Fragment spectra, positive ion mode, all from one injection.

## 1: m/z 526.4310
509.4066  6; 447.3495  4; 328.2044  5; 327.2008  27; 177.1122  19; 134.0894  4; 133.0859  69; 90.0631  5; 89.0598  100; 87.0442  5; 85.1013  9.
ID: C27H60NO8+; most likely C27H56O8 as [M+NH4]+. No structure assigned. Class: Organooxygen compounds. RT = 11.0 min.
Chance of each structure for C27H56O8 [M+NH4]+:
  CCCCCCCCCCCCCOCCOCCOCCOCCOCCOCCOCCO 19%
  CCCCCCCCCCCC(C)OCCOCCOCCOCCOCCOCCOCCO (in silico) 10%
  something else 71%
Assigned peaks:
  85.1013 C6H13+
  87.0442 C4H7O2+
  327.2008 C14H31O8+
  509.4066 C27H57O8+

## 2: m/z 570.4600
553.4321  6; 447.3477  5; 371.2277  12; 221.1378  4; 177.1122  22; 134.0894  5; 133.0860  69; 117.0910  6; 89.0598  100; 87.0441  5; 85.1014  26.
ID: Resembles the [M+NH4]+ spectrum of Polidocanol (CCCCCCCCCCCCOCCOCCOCCOCCOCCOCCOCCOCCOCCO, m/z 600.4681); the precursor differs by -CH2O. Formula C29H60O9, [M+NH4]+. The formula is firmer than the structure. RT = 10.9 min.
Assigned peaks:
  85.1014 C6H13+
  87.0441 C4H7O2+
  89.0598 C4H9O2+
  117.0910 C6H13O2+
  133.0860 C6H13O3+
  177.1122 C8H17O4+
  221.1378 C10H21O5+
  371.2277 C16H35O9+
  553.4321 C29H61O9+

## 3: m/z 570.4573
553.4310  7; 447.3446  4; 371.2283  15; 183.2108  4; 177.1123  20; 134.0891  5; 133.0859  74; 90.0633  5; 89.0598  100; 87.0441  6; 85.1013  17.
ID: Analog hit: Polidocanol | CCCCCCCCCCCCOCCOCCOCCOCCOCCOCCOCCOCCOCCO | [M+NH4]+ | delta -30.0106 | -CH2O. Likely C29H60O9, observed as [M+NH4]+. The link is tentative. RT = 11.0 min.
Assigned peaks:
  85.1013 C6H13+
  87.0441 C4H7O2+
  89.0598 C4H9O2+
  133.0859 C6H13O3+
  177.1123 C8H17O4+
  183.2108 C13H27+
  371.2283 C16H35O9+
  553.4310 C29H61O9+

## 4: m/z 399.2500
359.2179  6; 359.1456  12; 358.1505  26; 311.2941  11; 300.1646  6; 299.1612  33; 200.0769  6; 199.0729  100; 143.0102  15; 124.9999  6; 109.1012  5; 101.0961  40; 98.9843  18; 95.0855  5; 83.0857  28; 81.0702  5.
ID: Tentative: Tri(butoxyethyl)phosphate (C18H39O7P, [M+H]+), CCCCOCCOP(=O)(OCCOCCCC)OCCOCCCC, or a close isomer. RT = 11.0 min.
Assigned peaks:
  83.0857 C6H11+
  98.9843 H4O4P+
  101.0961 C6H13O+
  124.9999 C2H6O4P+
  143.0102 C2H8O5P+
  199.0729 C6H16O5P+
  299.1612 C12H28O6P+

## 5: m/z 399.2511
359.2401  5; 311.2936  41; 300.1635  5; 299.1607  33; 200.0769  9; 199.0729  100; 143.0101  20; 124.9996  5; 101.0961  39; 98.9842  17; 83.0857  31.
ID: Best structure, with high confidence: Tri(butoxyethyl)phosphate, CCCCOCCOP(=O)(OCCOCCCC)OCCOCCCC (C18H39O7P, [M+H]+). RT = 11.4 min.
Chance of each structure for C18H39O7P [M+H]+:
  Tri(butoxyethyl)phosphate, CCCCOCCOP(=O)(OCCOCCCC)OCCOCCCC 91%
  something else 9%
Assigned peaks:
  83.0857 C6H11+
  98.9842 H4O4P+
  101.0961 C6H13O+ (*CCOCCCC)
  124.9996 C2H6O4P+
  143.0101 C2H8O5P+
  199.0729 C6H16O5P+
  299.1607 C12H28O6P+ (*OP(=O)(OCCOCCCC)OCCOCCCC)

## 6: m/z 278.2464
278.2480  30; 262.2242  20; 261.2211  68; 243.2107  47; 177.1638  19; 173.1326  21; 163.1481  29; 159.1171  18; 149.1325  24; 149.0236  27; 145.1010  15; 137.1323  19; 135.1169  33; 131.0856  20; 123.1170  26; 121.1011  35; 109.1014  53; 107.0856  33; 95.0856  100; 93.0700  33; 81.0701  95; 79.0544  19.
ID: The ion is C18H32NO+. RT = 10.8 min.
Assigned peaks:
  79.0544 C6H7+
  81.0701 C6H9+
  93.0700 C7H9+
  95.0856 C7H11+
  107.0856 C8H11+
  109.1014 C8H13+
  121.1011 C9H13+
  123.1170 C9H15+
  131.0856 C10H11+
  135.1169 C10H15+
  137.1323 C10H17+
  145.1010 C11H13+
  149.1325 C11H17+
  163.1481 C12H19+
  177.1638 C13H21+
  243.2107 C18H27+
  261.2211 C18H29O+
  278.2480 C18H32NO+ (precursor)

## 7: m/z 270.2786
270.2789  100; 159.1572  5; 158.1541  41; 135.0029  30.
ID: The ion is C17H36NO+. RT = 11.2 min.
Chance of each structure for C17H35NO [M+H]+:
  N-octylnonanamide, CCCCCCCCNC(=O)CCCCCCCC 11%
  something else 89%
Assigned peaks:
  158.1541 C9H20NO+
  270.2789 C17H36NO+ (precursor)

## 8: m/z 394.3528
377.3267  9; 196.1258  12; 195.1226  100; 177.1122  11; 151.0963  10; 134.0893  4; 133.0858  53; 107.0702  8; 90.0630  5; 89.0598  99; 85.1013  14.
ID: C21H48NO5+; most likely C21H44O5 as [M+NH4]+. No structure assigned. Class: Organooxygen compounds. RT = 11.1 min.
Chance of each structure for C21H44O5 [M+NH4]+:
  2-[2-[2-(2-tridecoxyethoxy)ethoxy]ethoxy]ethanol, CCCCCCCCCCCCCOCCOCCOCCOCCO 13%
  2-[2-[2-(2-tridecan-7-yloxyethoxy)ethoxy]ethoxy]ethanol, CCCCCCC(CCCCCC)OCCOCCOCCOCCO 6%
  CCCCCCCCCCCC(C)OCCOCCOCCOCCO (in silico) 4%
  something else 77%
Assigned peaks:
  85.1013 C6H13+
  107.0702 C4H11O3+
  151.0963 C6H15O4+
  195.1226 C8H19O5+
  377.3267 C21H45O5+

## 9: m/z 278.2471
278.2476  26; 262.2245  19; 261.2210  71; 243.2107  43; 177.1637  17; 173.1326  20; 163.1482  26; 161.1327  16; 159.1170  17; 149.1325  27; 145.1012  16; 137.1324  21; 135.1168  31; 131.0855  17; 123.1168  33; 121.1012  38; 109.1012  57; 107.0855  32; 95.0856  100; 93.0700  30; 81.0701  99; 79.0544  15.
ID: The ion is C18H32NO+. RT = 11.0 min.
Assigned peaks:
  79.0544 C6H7+
  81.0701 C6H9+
  93.0700 C7H9+
  95.0856 C7H11+
  107.0855 C8H11+
  109.1012 C8H13+
  121.1012 C9H13+
  123.1168 C9H15+
  131.0855 C10H11+
  135.1168 C10H15+
  137.1324 C10H17+
  145.1012 C11H13+
  149.1325 C11H17+
  161.1327 C12H17+
  163.1482 C12H19+
  177.1637 C13H21+
  243.2107 C18H27+
  261.2210 C18H29O+
  278.2476 C18H32NO+ (precursor)

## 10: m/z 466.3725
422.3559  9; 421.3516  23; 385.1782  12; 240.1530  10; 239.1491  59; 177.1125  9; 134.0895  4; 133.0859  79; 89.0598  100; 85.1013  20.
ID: C24H52NO7+; most likely C24H48O7 as [M+NH4]+. No structure assigned. RT = 11.2 min.
Assigned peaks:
  85.1013 C6H13+
  239.1491 C10H23O6+
  421.3516 C23H49O6+

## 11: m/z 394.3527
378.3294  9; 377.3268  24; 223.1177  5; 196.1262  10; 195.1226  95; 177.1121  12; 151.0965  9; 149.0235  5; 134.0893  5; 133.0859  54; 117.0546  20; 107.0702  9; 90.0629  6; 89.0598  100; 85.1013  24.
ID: C21H48NO5+; most likely C21H44O5 as [M+NH4]+. No structure assigned. Class: Organooxygen compounds. RT = 11.0 min.
Chance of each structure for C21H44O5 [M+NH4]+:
  2-[2-[2-(2-tridecoxyethoxy)ethoxy]ethoxy]ethanol, CCCCCCCCCCCCCOCCOCCOCCOCCO 13%
  2-[2-[2-(2-tridecan-7-yloxyethoxy)ethoxy]ethoxy]ethanol, CCCCCCC(CCCCCC)OCCOCCOCCOCCO 6%
  CCCCCCCCCCCC(C)OCCOCCOCCOCCO (in silico) 4%
  something else 77%
Assigned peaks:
  85.1013 C6H13+
  107.0702 C4H11O3+
  117.0546 C5H9O3+
  151.0965 C6H15O4+
  195.1226 C8H19O5+
  377.3268 C21H45O5+

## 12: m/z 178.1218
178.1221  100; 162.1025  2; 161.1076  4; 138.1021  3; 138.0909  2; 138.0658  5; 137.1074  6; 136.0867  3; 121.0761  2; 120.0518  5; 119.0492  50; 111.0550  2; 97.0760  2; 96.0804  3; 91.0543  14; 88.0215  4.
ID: The ion is C11H16NO+. RT = 11.5 min.
Assigned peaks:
  91.0543 C7H7+
  96.0804 C6H10N+
  119.0492 C8H7O+
  138.0909 C8H12NO+
  178.1221 C11H16NO+ (precursor)

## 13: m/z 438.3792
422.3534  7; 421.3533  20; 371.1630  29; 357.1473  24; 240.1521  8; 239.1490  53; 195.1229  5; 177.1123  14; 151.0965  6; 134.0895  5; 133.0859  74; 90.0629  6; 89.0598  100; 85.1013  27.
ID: C23H52NO6+; most likely C23H48O6 as [M+NH4]+. No structure assigned. Class: Organooxygen compounds. RT = 10.9 min.
Chance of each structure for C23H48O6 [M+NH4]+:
  2-[2-[2-[2-(2-tridecoxyethoxy)ethoxy]ethoxy]ethoxy]ethanol, CCCCCCCCCCCCCOCCOCCOCCOCCOCCO 30%
  something else 70%
Assigned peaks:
  85.1013 C6H13+
  151.0965 C6H15O4+
  195.1229 C8H19O5+
  239.1490 C10H23O6+
  421.3533 C23H49O6+

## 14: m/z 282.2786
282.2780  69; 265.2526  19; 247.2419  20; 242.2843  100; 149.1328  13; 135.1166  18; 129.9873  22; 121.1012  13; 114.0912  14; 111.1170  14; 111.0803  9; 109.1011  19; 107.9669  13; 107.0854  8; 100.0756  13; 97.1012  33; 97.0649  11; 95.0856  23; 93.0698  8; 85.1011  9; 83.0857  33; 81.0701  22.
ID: The ion is C18H36NO+. Possibly formed in the source. RT = 11.4 min.
Assigned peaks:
  81.0701 C6H9+
  83.0857 C6H11+
  85.1011 C6H13+
  93.0698 C7H9+
  95.0856 C7H11+
  97.0649 C6H9O+
  97.1012 C7H13+
  100.0756 C5H10NO+
  107.0854 C8H11+
  109.1011 C8H13+
  111.0803 C7H11O+
  111.1170 C8H15+
  114.0912 C6H12NO+
  121.1012 C9H13+
  135.1166 C10H15+
  149.1328 C11H17+
  247.2419 C18H31+
  265.2526 C18H33O+
  282.2780 C18H36NO+ (precursor)

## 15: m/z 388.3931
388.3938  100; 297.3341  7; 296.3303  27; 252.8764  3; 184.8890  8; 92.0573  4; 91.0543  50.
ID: [M]+ of C27H50N: N-Benzyldimethylstearyl ammonium, CCCCCCCCCCCCCCCCCC[N+](C)(C)Cc1ccccc1, or an isomer much like it. Class: Benzene and substituted derivatives. RT = 11.0 min.
Chance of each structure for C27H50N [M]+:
  N-Benzyldimethylstearyl ammonium, CCCCCCCCCCCCCCCCCC[N+](C)(C)Cc1ccccc1 95%
  something else 5%
Assigned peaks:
  91.0543 C7H7+
  296.3303 C20H42N+
  388.3938 C27H50N+ (precursor)

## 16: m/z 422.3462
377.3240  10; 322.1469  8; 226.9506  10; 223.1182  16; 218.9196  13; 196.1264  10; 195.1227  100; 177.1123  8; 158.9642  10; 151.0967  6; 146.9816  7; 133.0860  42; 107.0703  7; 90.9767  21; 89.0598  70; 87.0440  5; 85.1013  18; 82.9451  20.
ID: C22H48NO6+; most likely C22H44O6 as [M+NH4]+. No structure assigned. Class: Carboxylic acids and derivatives. RT = 11.2 min.
Chance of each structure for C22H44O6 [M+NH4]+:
  CCCCCCCCCCCCCOCCOCCOCCOCCOC=O (in silico) 12%
  something else 88%
Assigned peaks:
  85.1013 C6H13+
  87.0440 C4H7O2+
  107.0703 C4H11O3+
  151.0967 C6H15O4+
  195.1227 C8H19O5+
  223.1182 C9H19O6+
  377.3240 C21H45O5+

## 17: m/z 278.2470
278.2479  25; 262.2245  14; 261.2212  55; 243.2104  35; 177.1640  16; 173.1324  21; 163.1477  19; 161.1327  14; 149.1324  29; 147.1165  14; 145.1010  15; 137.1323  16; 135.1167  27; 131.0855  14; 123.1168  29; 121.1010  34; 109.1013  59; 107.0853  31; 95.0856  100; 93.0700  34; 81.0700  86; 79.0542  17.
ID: The ion is C18H32NO+. RT = 11.1 min.
Assigned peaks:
  79.0542 C6H7+
  81.0700 C6H9+
  93.0700 C7H9+
  95.0856 C7H11+
  107.0853 C8H11+
  109.1013 C8H13+
  121.1010 C9H13+
  123.1168 C9H15+
  131.0855 C10H11+
  135.1167 C10H15+
  137.1323 C10H17+
  145.1010 C11H13+
  147.1165 C11H15+
  149.1324 C11H17+
  161.1327 C12H17+
  163.1477 C12H19+
  177.1640 C13H21+
  243.2104 C18H27+
  261.2212 C18H29O+
  278.2479 C18H32NO+ (precursor)

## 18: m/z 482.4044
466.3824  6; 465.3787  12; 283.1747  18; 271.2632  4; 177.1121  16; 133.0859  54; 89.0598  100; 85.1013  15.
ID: C25H56NO7+; most likely C25H52O7 as [M+NH4]+. No structure assigned. Class: Organooxygen compounds. RT = 11.1 min.
Chance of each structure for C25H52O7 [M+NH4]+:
  CCCCCCCCCCCCCOCCOCCOCCOCCOCCOCCO 30%
  CC(C)CCCCCCCCCCOCCOCCOCCOCCOCCOCCO 12%
  something else 58%
Assigned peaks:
  85.1013 C6H13+
  283.1747 C12H27O7+
  465.3787 C25H53O7+

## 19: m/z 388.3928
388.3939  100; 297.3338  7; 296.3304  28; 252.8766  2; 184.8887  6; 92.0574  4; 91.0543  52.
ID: [M]+ of C27H50N: N-Benzyldimethylstearyl ammonium, CCCCCCCCCCCCCCCCCC[N+](C)(C)Cc1ccccc1, or an isomer much like it. Class: Benzene and substituted derivatives. RT = 11.3 min.
Chance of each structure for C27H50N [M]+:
  N-Benzyldimethylstearyl ammonium, CCCCCCCCCCCCCCCCCC[N+](C)(C)Cc1ccccc1 96%
  something else 4%
Assigned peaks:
  91.0543 C7H7+
  296.3304 C20H42N+
  388.3939 C27H50N+ (precursor)

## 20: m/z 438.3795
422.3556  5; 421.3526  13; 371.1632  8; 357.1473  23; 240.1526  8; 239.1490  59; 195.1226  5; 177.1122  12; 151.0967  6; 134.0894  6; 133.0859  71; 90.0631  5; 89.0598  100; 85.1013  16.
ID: C23H52NO6+; most likely C23H48O6 as [M+NH4]+. No structure assigned. Class: Organooxygen compounds. RT = 11.0 min.
Chance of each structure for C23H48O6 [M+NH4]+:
  2-[2-[2-[2-(2-tridecoxyethoxy)ethoxy]ethoxy]ethoxy]ethanol, CCCCCCCCCCCCCOCCOCCOCCOCCOCCO 30%
  something else 70%
Assigned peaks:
  85.1013 C6H13+
  151.0967 C6H15O4+
  195.1226 C8H19O5+
  239.1490 C10H23O6+
  421.3526 C23H49O6+

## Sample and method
Source given for the study: environmental samples
Instrument: Q Exactive
Study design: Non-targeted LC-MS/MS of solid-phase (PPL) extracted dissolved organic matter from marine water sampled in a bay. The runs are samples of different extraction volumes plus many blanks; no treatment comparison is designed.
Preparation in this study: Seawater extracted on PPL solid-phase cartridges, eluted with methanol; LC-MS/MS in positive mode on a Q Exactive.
Method: positive mode
Extract: PPL solid-phase extraction
Material: seawater dissolved organic matter
Study: Marine DOM Hawaii K-Bay Survey
Keywords: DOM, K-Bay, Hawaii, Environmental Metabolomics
